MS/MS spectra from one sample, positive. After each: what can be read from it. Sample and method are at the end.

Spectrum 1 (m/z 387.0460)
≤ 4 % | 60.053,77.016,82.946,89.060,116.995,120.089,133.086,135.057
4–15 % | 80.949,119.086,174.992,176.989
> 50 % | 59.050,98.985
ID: Not annotated. Observed at 1.6 min.

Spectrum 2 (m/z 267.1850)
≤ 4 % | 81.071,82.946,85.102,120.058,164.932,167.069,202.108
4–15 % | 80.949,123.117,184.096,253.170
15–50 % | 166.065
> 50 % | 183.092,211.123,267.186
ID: Ion formula C18H23N2+; adduct and structure open. Observed at 1.6 min.
Peak formulas, by exact mass: 267.186: precursor | 253.170: C17H21N2+ loss of CH2 | 211.123: C14H15N2+ loss of C4H8 | 183.092: C12H11N2+ loss of C6H12 | 166.065: C12H8N+

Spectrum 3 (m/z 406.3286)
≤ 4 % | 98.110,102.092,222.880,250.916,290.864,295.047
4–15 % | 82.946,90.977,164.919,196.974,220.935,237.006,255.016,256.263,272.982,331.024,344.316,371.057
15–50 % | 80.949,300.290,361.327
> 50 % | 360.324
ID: Ion formula C23H45NNaO3+; adduct and structure open. Another ion of the same compound would help confirm this. Observed at 1.6 min.
Peak formulas, by exact mass: 360.324: C22H43NNaO+ loss of CH2O2 | 344.316: C20H42NO3+ loss of C3H3Na | 300.290: C18H38NO2+ | 256.263: C16H34NO+

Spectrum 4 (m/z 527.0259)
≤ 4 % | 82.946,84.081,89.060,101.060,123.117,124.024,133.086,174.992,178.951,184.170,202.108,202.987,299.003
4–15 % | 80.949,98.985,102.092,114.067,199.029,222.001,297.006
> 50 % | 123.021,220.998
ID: No annotation. Observed at 1.6 min.

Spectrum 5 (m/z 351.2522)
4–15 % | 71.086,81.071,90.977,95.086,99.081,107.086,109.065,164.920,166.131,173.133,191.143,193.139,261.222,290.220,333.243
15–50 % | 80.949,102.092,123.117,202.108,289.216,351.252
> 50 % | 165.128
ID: Ion formula C21H35O4+; adduct and structure open. Observed at 1.7 min.
Peak formulas, by exact mass: 351.252: precursor | 333.243: C21H33O3+ loss of H2O | 289.216: C19H29O2+ loss of C2H6O2 | 261.222: C18H29O+ loss of C3H6O3 | 191.143: C13H19O+ | 173.133: C13H17+ | 165.128: C11H17O+ | 109.065: C7H9O+ | 107.086: C8H11+ | 99.081: C6H11O+ | 95.086: C7H11+ | 81.071: C6H9+ | 71.086: C5H11+

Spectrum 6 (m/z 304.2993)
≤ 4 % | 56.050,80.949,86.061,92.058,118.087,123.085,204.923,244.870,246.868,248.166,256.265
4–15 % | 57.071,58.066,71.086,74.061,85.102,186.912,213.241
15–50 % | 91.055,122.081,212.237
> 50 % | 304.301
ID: Ion formula C21H38N+; adduct and structure open. Observed at 1.7 min.
Peak formulas, by exact mass: 304.301: precursor | 212.237: C14H30N+ loss of C7H8 | 91.055: C7H7+ | 85.102: C6H13+ | 71.086: C5H11+ | 58.066: C3H8N+ | 57.071: C4H9+ | 56.050: C3H6N+

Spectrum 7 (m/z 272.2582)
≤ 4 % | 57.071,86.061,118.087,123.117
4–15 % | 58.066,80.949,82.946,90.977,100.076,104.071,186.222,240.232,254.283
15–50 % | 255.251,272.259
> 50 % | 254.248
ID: C16H34NO2+; most likely C16H33NO2 as [M+H]+. No structure assigned. Observed at 1.8 min.
Peak formulas, by exact mass: 272.259: precursor | 254.248: C16H32NO+ loss of H2O | 240.232: C15H30NO+ loss of CH4O | 186.222: C12H28N+ loss of C4H6O2 | 104.071: C4H10NO2+ | 100.076: C5H10NO+ | 58.066: C3H8N+
Possible structures for C16H33NO2 [M+H]+ (probability): CCCCCCCCCCCCN1CCOC(O)C1 (in silico) 0.11 | other 0.89

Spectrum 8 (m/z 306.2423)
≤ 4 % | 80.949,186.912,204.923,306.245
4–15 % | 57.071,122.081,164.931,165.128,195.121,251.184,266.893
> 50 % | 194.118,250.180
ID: Ion formula C19H32NO2+; adduct and structure open. Observed at 1.8 min.
Peak formulas, by exact mass: 306.245: precursor | 250.180: C15H24NO2+ loss of C4H8 | 194.118: C11H16NO2+ | 165.128: C11H17O+ | 57.071: C4H9+

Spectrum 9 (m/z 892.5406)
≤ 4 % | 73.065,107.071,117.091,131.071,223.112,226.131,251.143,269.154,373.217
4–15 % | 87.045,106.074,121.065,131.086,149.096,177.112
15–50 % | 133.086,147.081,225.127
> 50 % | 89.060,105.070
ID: C48H78NO14+; most likely C48H74O14 as [M+NH4]+. No structure assigned. Class: Benzene and substituted derivatives. Observed at 1.8 min.
Peak formulas, by exact mass: 225.127: C16H17O+ | 149.096: C10H13O+ | 147.081: C10H11O+ | 131.086: C10H11+ | 121.065: C8H9O+ | 105.070: C8H9+ | 87.045: C4H7O2+
Possible structures for C48H74O14 [M+NH4]+ (probability): CC(c1ccccc1)c1ccc(OCCOCCOCCOCCOCCOCCOCCOCCOCCOCCOCCOCCOCCO)c(C(C)c2ccccc2)c1 0.30 | other 0.70

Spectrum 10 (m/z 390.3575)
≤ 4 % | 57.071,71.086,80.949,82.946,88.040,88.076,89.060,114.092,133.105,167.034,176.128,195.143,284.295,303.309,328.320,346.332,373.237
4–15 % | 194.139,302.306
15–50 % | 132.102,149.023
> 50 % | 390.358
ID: C22H48NO4+; most likely C22H48NO4 as [M]+. No structure assigned. Observed at 1.9 min.
Peak formulas, by exact mass: 390.358: precursor | 346.332: C20H44NO3+ loss of C2H4O | 302.306: C18H40NO2+ loss of C4H8O2 | 284.295: C18H38NO+ | 194.139: C8H20NO4+ | 176.128: C8H18NO3+ | 132.102: C6H14NO2+ | 114.092: C6H12NO+ | 88.076: C4H10NO+ | 88.040: C3H6NO2+ | 71.086: C5H11+ | 57.071: C4H9+
Possible structures for C22H48NO4 [M]+ (probability): CCCCCCCCCCCCCC[N+](CCO)(CCO)CCOCCO (in silico) 0.21 | other 0.79

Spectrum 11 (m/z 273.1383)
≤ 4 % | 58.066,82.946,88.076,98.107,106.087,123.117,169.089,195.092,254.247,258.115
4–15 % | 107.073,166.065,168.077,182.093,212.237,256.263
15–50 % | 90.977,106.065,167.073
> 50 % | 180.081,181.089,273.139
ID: Best ion formula, uncertain: C19H17N2+. Observed at 1.9 min.
Peak formulas, by exact mass: 273.139: precursor | 181.089: C13H11N+• | 180.081: C13H10N+ loss of C6H7N | 167.073: C12H9N+• | 166.065: C12H8N+ | 107.073: C7H9N+• | 106.065: C7H8N+ | 58.066: C3H8N+
Possible structures for C19H16N2 [M+H]+ (probability): N-methyl-N-phenylcarbazol-9-amine, CN(c1ccccc1)n1c2ccccc2c2ccccc21 0.44 | other 0.56

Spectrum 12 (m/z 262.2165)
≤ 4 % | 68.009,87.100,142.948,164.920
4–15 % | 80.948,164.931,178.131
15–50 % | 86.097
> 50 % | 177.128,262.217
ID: C17H28NO+; most likely C17H27NO as [M+H]+. No structure assigned. Observed at 2.0 min.
Peak formulas, by exact mass: 262.217: precursor | 177.128: C12H17O+ loss of C5H11N | 86.097: C5H12N+
Possible structures for C17H27NO [M+H]+ (probability): 2-tert-butyl-4-methyl-6-(piperidin-1-ylmethyl)phenol, Cc1cc(CN2CCCCC2)c(O)c(C(C)(C)C)c1 0.24 | other 0.76

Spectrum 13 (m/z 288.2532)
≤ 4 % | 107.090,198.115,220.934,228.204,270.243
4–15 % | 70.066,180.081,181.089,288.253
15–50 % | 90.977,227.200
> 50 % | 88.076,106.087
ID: [M+H]+ of C16H33NO3: Lauryl diethanolamide, CCCCCCCCCCCC(=O)N(CCO)CCO, or an isomer much like it. Observed at 2.1 min.
Peak formulas, by exact mass: 288.253: precursor | 227.200: C14H27O2+ loss of C2H7NO | 106.087: C4H12NO2+ | 88.076: C4H10NO+ | 70.066: C4H8N+
Possible structures for C16H33NO3 [M+H]+ (probability): Lauryl diethanolamide, CCCCCCCCCCCC(=O)N(CCO)CCO 0.94 | other 0.06

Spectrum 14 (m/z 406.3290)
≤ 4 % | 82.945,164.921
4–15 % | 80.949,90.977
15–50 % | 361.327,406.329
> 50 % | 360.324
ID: Ion formula C23H45NNaO3+; adduct and structure open. Another ion of the same compound would help confirm this. Observed at 2.1 min.
Peak formulas, by exact mass: 406.329: precursor | 360.324: C22H43NNaO+ loss of CH2O2

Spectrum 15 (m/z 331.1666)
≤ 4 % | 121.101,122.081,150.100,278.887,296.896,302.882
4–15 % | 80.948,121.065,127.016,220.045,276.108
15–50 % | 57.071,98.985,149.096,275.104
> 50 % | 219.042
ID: C16H28O5P+; most likely C16H27O5P as [M+H]+. No structure assigned. Observed at 2.2 min.
Peak formulas, by exact mass: 275.104: C12H20O5P+ loss of C4H8 | 219.042: C8H12O5P+ | 149.096: C10H13O+ | 127.016: C2H8O4P+ | 121.065: C8H9O+ | 98.985: H4O4P+ | 57.071: C4H9+
Possible structures for C16H27O5P [M+H]+ (probability): (3,5-ditert-butyl-4-hydroxyphenyl) dimethyl phosphate, COP(=O)(OC)Oc1cc(C(C)(C)C)c(O)c(C(C)(C)C)c1 0.50 | other 0.50

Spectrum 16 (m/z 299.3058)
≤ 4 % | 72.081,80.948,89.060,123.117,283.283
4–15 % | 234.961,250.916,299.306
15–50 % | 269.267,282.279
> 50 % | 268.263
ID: C18H39N2O+; most likely C18H38N2O as [M+H]+. No structure assigned. Observed at 2.2 min.
Peak formulas, by exact mass: 299.306: precursor | 282.279: C18H36NO+ loss of NH3 | 268.263: C17H34NO+ loss of CH5N
Possible structures for C18H38N2O [M+H]+ (probability): N-[3-(methylamino)propyl]tetradecanamide, CCCCCCCCCCCCCC(=O)NCCCNC 0.50 | other 0.50

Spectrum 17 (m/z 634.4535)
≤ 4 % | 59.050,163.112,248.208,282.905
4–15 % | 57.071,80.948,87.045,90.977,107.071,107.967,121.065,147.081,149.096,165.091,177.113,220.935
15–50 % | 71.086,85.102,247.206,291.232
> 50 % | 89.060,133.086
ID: [M+NH4]+ of C33H60O10. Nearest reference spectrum Nonoxynol-9, CCCCCCCCCc1ccc(OCCOCCOCCOCCOCCOCCOCCOCCOCCO)cc1; the fit is partial, so an isomer is as likely. Observed at 2.5 min.
Peak formulas, by exact mass: 291.232: C19H31O2+ | 247.206: C17H27O+ | 177.113: C8H17O4+ | 165.091: C10H13O2+ | 163.112: C11H15O+ | 149.096: C10H13O+ | 147.081: C10H11O+ | 133.086: C6H13O3+ | 121.065: C8H9O+ | 107.071: C4H11O3+ | 89.060: C4H9O2+ | 87.045: C4H7O2+ | 85.102: C6H13+ | 71.086: C5H11+ | 57.071: C4H9+

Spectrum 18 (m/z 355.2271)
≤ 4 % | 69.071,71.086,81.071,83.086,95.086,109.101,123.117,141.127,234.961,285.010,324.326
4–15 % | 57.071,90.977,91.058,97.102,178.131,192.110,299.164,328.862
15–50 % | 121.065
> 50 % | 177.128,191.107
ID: C23H31O3+; most likely C23H30O3 as [M+H]+. No structure assigned. Observed at 2.5 min.
Peak formulas, by exact mass: 299.164: C19H23O3+ loss of C4H8 | 191.107: C12H15O2+ | 177.128: C12H17O+ | 121.065: C8H9O+ | 97.102: C7H13+ | 57.071: C4H9+
Possible structures for C23H30O3 [M+H]+ (probability): Cc1cc(C(C)(C)C)cc(Cc2cc(C(C)(C)C)cc(C=O)c2O)c1O 0.14 | other 0.86

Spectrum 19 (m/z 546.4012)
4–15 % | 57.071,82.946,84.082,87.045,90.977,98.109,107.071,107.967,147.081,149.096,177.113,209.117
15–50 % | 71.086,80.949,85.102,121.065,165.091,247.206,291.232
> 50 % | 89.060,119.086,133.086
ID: C29H56NO8+; most likely C29H52O8 as [M+NH4]+. No structure assigned. Observed at 2.6 min.
Peak formulas, by exact mass: 291.232: C19H31O2+ | 247.206: C17H27O+ | 209.117: C12H17O3+ | 165.091: C10H13O2+ | 149.096: C10H13O+ | 147.081: C10H11O+ | 121.065: C8H9O+ | 119.086: C9H11+ | 107.071: C4H11O3+ | 87.045: C4H7O2+ | 85.102: C6H13+ | 71.086: C5H11+ | 57.071: C4H9+
Possible structures for C29H52O8 [M+NH4]+ (probability): CCCCCCCCCc1ccc(OCCOCCOCCOCCOCCOCCOCCO)cc1 0.49 | CCCCCCC(C)(C)c1ccc(OCCOCCOCCOCCOCCOCCOCCO)cc1 0.06 | CCC(C)CCC(CC)c1ccc(OCCOCCOCCOCCOCCOCCOCCO)cc1 0.05 | CC(C)CCCCCCc1ccc(OCCOCCOCCOCCOCCOCCOCCO)cc1 0.03 | other 0.37

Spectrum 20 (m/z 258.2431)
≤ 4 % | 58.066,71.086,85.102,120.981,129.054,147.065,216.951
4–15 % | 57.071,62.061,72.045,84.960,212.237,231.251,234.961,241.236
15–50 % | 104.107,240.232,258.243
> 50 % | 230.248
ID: C15H32NO2+; most likely C15H31NO2 as [M+H]+. No structure assigned. Observed at 2.6 min.
Peak formulas, by exact mass: 258.243: precursor | 240.232: C15H30NO+ loss of H2O | 230.248: C14H32NO+ loss of CO | 212.237: C14H30N+ loss of CH2O2 | 104.107: C5H14NO+ | 72.045: C3H6NO+ | 62.061: C2H8NO+ | 57.071: C4H9+

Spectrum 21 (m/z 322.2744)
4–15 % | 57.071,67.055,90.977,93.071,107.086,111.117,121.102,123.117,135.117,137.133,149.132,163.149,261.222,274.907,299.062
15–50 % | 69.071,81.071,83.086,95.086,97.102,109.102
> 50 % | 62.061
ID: [M+H]+ of NAE 18:3, C20H35NO2 (rule-based lipid annotation). The chain is known only by its carbons and double bonds. Observed at 2.8 min.
Peak formulas, by exact mass: 261.222: C18H29O+ loss of C2H7NO | 163.149: C12H19+ | 149.132: C11H17+ | 137.133: C10H17+ | 135.117: C10H15+ | 121.102: C9H13+ | 111.117: C8H15+ | 109.102: C8H13+ | 107.086: C8H11+ | 97.102: C7H13+ | 95.086: C7H11+ | 93.071: C7H9+ | 83.086: C6H11+ | 81.071: C6H9+ | 69.071: C5H9+ | 67.055: C5H7+ | 62.061: C2H8NO+ | 57.071: C4H9+

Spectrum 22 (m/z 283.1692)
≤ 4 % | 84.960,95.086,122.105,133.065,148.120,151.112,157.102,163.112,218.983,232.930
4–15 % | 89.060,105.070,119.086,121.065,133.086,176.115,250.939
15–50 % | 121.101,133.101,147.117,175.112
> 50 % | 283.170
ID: Ion formula C19H23O2+; adduct and structure open. Observed at 2.9 min.
Peak formulas, by exact mass: 283.170: precursor | 175.112: C12H15O+ | 163.112: C11H15O+ | 157.102: C12H13+ | 151.112: C10H15O+ | 147.117: C11H15+ | 133.101: C10H13+ | 133.065: C9H9O+ | 121.101: C9H13+ | 121.065: C8H9O+ | 119.086: C9H11+ | 105.070: C8H9+ | 95.086: C7H11+

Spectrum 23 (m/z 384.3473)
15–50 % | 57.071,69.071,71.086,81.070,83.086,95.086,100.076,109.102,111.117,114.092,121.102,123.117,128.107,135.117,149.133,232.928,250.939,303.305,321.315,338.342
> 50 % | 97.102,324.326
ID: Ion formula C23H46NO3+; adduct and structure open. Observed at 2.9 min.
Peak formulas, by exact mass: 338.342: C22H44NO+ loss of CH2O2 | 324.326: C21H42NO+ loss of C2H4O2 | 321.315: C22H41O+ loss of CH5NO2 | 303.305: C22H39+ loss of CH7NO3 | 149.133: C11H17+ | 135.117: C10H15+ | 128.107: C7H14NO+ | 121.102: C9H13+ | 114.092: C6H12NO+ | 111.117: C8H15+ | 109.102: C8H13+ | 100.076: C5H10NO+ | 97.102: C7H13+ | 95.086: C7H11+ | 83.086: C6H11+ | 81.070: C6H9+ | 71.086: C5H11+ | 69.071: C5H9+ | 57.071: C4H9+

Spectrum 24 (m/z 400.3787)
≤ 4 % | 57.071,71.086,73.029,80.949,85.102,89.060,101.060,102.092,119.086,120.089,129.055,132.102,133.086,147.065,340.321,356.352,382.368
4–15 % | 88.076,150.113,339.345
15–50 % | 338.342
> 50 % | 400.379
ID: Ion formula C24H50NO3+; adduct and structure open. Observed at 2.9 min.
Peak formulas, by exact mass: 400.379: precursor | 382.368: C24H48NO2+ loss of H2O | 356.352: C22H46NO2+ loss of C2H4O | 338.342: C22H44NO+ loss of C2H6O2 | 150.113: C6H16NO3+ | 132.102: C6H14NO2+ | 129.055: C6H9O3+ | 119.086: C9H11+ | 101.060: C5H9O2+ | 88.076: C4H10NO+ | 85.102: C6H13+ | 73.029: C3H5O2+ | 71.086: C5H11+ | 57.071: C4H9+

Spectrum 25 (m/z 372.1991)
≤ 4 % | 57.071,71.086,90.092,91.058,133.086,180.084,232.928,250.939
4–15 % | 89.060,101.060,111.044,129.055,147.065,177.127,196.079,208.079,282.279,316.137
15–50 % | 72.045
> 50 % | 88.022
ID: C22H30NO2S+; most likely C22H29NO2S as [M+H]+. No structure assigned. Observed at 2.9 min.
Peak formulas, by exact mass: 316.137: C18H22NO2S+ loss of C4H8 | 208.079: C11H14NOS+ | 196.079: C10H14NOS+ | 177.127: C12H17O+ | 111.044: C6H7O2+ | 101.060: C5H9O2+ | 88.022: C3H6NS+ | 72.045: C3H6NO+

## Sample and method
Sample origin: Mus musculus
MS platform: Q Exactive Plus
Study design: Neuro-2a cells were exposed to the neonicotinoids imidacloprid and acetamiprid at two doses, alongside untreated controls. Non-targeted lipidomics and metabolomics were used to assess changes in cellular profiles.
Material: cells
Strain: Neuro-2a
Treatment: imidacloprid
Title: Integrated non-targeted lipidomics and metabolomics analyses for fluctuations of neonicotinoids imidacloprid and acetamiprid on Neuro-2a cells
